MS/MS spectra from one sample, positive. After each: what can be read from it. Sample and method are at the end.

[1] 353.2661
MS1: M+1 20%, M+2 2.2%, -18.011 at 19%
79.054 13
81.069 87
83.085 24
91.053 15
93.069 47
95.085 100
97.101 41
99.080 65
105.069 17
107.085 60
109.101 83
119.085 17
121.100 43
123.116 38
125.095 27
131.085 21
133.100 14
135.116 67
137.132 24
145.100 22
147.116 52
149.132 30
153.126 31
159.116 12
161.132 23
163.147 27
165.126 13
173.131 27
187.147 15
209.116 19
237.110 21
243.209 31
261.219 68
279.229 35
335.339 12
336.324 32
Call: Main product ions: 261.219 C18H29O+, 109.101 C8H13+, 95.085 C7H11+, 81.069 C6H9+. Best ion formula, uncertain: C21H37O4+. RT = 121 s Collision energy 27.

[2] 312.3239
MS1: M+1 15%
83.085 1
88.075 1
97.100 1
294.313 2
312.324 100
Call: Fragments: 294.313 C20H40N+, 97.100 C7H13+, 88.075 C4H10NO+, 83.085 C6H11+. Ion formula C20H42NO+; adduct and structure open. RT = 203 s Collision energy 27.
Possible structures for C20H41NO [M+H]+ (probability): 2-[[(Z)-octadec-9-enyl]amino]ethanol, CCCCCCCCC=CCCCCCCCCNCCO: 27% | other: 73%

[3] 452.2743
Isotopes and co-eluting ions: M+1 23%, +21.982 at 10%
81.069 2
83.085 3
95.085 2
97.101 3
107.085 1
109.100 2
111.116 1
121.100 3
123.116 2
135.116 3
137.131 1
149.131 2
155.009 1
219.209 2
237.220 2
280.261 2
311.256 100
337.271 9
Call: LPE 16:1, C21H42NO7P, [M+H]+; lysophosphatidylethanolamine by its class-specific fragments. RT = 123 s Collision energy 27.

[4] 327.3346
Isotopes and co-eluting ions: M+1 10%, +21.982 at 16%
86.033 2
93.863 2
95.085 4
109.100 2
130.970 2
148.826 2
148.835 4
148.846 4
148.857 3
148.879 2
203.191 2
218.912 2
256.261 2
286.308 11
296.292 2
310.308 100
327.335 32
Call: Likely formula C20H42N2O ([M+H]+, ion C20H43N2O+). Likely class: Fatty Acyls. RT = 184 s Collision energy 27.
Possible structures for C20H42N2O [M+H]+ (probability): palmitoylputrescine, CCCCCCCCCCCCCCCC(=O)NCCCCN: 12% | other: 88%

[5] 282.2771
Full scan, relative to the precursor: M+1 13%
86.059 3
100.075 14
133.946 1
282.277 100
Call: Peaks explained: 100.075 C5H10NO+, 86.059 C4H8NO+. Ion formula C18H36NO+; adduct and structure open. RT = 120 s Collision energy 27.

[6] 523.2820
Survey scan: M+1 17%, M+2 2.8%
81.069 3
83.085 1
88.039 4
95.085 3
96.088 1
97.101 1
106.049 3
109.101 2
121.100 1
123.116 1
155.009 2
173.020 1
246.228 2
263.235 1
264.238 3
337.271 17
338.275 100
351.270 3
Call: Ion formula C26H45NaO7P+; adduct and structure open. This ion alone may not settle the call. RT = 107 s Collision energy 27.

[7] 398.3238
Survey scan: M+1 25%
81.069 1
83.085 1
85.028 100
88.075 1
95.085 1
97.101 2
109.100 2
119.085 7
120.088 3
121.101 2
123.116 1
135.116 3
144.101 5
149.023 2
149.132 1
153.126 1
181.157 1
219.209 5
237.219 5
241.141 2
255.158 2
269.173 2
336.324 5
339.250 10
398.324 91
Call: Main product ions: 339.250 C20H35O4+, 237.219 C16H29O+, 219.209 C16H27+, 144.101 C7H14NO2+, 119.085 C9H11+, 85.028 C4H5O2+. CAR 16:1, C23H43NO4, [M+H]+; acylcarnitine by its class-specific fragments. The chain is known only by its carbons and double bonds. RT = 129 s Collision energy 27.

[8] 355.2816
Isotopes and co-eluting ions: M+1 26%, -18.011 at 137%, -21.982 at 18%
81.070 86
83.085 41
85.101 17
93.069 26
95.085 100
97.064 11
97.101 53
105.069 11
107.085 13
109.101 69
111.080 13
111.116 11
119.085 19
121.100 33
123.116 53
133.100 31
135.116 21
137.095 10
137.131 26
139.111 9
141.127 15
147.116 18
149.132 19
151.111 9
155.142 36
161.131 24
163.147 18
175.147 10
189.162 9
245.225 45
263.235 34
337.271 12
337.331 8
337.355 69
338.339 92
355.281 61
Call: Main product ions: 95.085 C7H11+, 81.070 C6H9+. Likely formula C21H38O4 ([M+H]+, ion C21H39O4+). RT = 161 s Collision energy 27.

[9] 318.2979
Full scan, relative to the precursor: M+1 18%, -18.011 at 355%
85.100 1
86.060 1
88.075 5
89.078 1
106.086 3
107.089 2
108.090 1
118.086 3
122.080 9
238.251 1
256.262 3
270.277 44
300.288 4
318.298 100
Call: Main product ions: 300.288 C18H38NO2+, 270.277 C17H36NO+, 256.262 C16H34NO+, 122.080 C4H12NO3+, 106.086 C4H12NO2+, 88.075 C4H10NO+. Ion formula C18H40NO3+; adduct and structure open. RT = 116 s Collision energy 27.
Possible structures for C18H39NO3 [M+H]+ (probability): N,N-bis(2-hydroxyethyl)tetradecan-1-amine oxide, CCCCCCCCCCCCCC[N+]([O-])(CCO)CCO: 27% | other: 73%

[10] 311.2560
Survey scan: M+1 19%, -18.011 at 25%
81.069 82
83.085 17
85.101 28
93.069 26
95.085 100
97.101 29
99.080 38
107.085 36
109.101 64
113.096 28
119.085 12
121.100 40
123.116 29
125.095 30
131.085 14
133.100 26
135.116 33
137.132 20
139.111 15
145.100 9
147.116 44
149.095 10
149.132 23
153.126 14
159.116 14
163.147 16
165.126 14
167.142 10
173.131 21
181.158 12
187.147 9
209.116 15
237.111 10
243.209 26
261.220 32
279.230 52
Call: Main product ions: 279.230 C18H31O2+, 109.101 C8H13+, 95.085 C7H11+, 81.069 C6H9+. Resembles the [M+H-H2O]+ spectrum of FA 18:1;O2 (m/z 297.2424); the precursor differs by +CH2. Ion formula C19H35O3+. Probably one more CH2 (methylated form or homolog); the site is not known. The formula is firmer than the structure. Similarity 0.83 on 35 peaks. RT = 130 s Collision energy 27.

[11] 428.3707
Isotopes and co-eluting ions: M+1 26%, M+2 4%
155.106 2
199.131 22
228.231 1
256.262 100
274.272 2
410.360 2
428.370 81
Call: Peaks explained: 256.262 C16H34NO+, 199.131 C11H19O3+. The ion is best explained as C25H50NO4+. RT = 131 s Collision energy 27.

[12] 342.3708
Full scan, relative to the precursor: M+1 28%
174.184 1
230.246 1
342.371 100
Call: Fragment formulas: 230.246 C14H32NO+, 174.184 C10H24NO+. Ion formula C22H48NO+; adduct and structure open. RT = 187 s Collision energy 27.

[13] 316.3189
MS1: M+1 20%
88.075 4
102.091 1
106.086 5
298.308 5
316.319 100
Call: Ion formula C19H42NO2+; adduct and structure open. RT = 122 s Collision energy 27.

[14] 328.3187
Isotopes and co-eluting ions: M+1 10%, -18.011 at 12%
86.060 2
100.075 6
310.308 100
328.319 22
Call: Fragment formulas: 310.308 C20H40NO+, 100.075 C5H10NO+. Likely formula C20H41NO2 ([M+H]+, ion C20H42NO2+). RT = 195 s Collision energy 27.

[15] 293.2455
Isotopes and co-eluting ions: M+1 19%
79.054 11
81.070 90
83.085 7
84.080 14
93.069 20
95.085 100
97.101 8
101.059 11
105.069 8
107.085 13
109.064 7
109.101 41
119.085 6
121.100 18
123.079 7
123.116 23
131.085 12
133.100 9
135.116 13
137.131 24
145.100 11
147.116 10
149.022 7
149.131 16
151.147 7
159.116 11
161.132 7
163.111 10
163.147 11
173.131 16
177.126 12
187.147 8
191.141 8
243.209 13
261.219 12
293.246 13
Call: Assigned ions: 137.131 C10H17+, 123.116 C9H15+, 109.101 C8H13+, 95.085 C7H11+, 93.069 C7H9+, 81.070 C6H9+. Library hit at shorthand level: FA 18:3 methyl ester | C19H32O2 | [M+H]+. The chain is known only by its carbons and double bonds. Class: fatty acid ester. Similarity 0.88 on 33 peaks. RT = 129 s Collision energy 27.

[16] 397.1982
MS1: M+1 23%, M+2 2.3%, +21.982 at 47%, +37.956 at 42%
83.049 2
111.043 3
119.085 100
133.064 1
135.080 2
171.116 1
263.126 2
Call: Ion formula C24H29O5+; adduct and structure open. RT = 118 s Collision energy 27.
Possible structures for C24H30O6 [M+H-H2O]+ (probability): Dimethyldibenzylidene sorbitol, Cc1ccc(C2OC3COC(c4ccc(C)c(C)c4)OC3C(C(O)CO)O2)cc1C: 21% | Cc1ccc(C)c(C2OC3COC(c4cc(C)ccc4C)OC3C(C(O)CO)O2)c1: 7% | other: 72%

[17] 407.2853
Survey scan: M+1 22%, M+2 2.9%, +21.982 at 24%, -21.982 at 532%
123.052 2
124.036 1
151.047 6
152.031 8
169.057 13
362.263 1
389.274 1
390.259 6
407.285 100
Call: Peaks explained: 169.057 C5H10N2NaO3+, 152.031 C5H7NNaO3+, 151.047 C5H8N2NaO2+, 124.036 C4H7NNaO2+, 123.052 C4H8N2NaO+. Tentative: Gln-C16:0 (C21H40N2O4, [M+Na]+), C(=O)(O)C(CCC(N)=O)NC(=O)CCCCCCCCCCCCCCC, or a close isomer. Branching and double-bond position are not determined by this spectrum. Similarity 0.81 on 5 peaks. RT = 187 s Collision energy 27.

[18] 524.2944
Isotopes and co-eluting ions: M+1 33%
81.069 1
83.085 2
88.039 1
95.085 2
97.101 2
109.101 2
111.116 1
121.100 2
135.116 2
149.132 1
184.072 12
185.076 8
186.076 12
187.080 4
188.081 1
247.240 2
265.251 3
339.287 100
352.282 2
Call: Peaks explained: 339.287 C21H39O3+, 186.076 C8H12NO4+, 184.072 C5H15NO4P+. Likely formula C24H46NO9P ([M+H]+, ion C24H47NO9P+). Likely class: Glycerophospholipids. RT = 141 s Collision energy 27.

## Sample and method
Sample origin: Helicoverpa armigera
Mass spectrometer: Thermo Fusion Tribrid Orbitrap
Medium: artificial diet
Time: mid response (12-24 h)
Treatment: artificial diet (control)
Material: whole larvae
Method: positive mode
Sample: sample source: Mid
Study: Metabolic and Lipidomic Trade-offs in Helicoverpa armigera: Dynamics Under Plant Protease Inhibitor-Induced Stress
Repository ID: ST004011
